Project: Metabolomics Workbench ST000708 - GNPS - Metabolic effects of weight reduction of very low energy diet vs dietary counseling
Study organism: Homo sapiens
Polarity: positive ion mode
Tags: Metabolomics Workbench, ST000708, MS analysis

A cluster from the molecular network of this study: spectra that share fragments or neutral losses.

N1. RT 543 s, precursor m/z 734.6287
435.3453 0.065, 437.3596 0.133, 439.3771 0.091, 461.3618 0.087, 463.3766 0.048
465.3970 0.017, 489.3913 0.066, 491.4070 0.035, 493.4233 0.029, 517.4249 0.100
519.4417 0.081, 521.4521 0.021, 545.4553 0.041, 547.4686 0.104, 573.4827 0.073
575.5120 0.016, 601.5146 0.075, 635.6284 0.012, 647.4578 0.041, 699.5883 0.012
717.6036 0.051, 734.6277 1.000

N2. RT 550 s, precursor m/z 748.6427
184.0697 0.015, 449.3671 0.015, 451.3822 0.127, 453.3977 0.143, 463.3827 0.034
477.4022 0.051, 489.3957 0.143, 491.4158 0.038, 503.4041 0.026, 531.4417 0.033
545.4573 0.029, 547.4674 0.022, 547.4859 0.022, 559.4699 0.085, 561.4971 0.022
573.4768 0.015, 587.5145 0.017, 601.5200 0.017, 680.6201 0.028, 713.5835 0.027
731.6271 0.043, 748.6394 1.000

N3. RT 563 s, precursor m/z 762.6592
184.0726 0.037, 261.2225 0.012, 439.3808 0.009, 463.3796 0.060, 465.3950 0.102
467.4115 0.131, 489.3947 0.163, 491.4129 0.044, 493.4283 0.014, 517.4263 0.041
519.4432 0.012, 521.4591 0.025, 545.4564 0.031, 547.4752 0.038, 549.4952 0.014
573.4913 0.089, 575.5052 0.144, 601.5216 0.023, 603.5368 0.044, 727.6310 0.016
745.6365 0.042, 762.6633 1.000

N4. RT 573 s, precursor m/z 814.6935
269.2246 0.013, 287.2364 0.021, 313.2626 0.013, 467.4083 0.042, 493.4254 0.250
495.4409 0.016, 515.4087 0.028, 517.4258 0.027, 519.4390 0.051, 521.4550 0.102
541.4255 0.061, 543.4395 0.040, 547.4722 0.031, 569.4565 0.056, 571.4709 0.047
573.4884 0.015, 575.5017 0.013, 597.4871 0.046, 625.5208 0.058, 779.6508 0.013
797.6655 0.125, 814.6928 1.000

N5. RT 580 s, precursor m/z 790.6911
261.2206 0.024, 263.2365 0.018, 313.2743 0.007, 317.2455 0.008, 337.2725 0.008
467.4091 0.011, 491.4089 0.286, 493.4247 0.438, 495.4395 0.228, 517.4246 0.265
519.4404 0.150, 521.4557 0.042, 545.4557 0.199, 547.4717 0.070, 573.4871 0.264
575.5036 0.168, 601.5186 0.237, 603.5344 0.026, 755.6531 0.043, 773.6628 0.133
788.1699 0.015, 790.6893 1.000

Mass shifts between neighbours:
N5 = N3 +C2H4 (28.0319)
N3 = N1 +C2H4 (28.0305)
N3 = N2 +CH2 (14.0165)
N4 = N5 +C2 (24.0024)

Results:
N3: Lipid: TG 44:3 (C47H84O6, [M+NH4]+).
N5: Lipid: TG 46:3 (C49H88O6, [M+NH4]+). Only the total of carbons and double bonds is known.
N1: triacylglycerol; TG 42:3; C45H80O6; [M+NH4]+.
N2: The ion is best explained as C46H86NO6+.
N4: [M+NH4]+ of TG 48:5, C51H88O6 (rule-based lipid annotation).
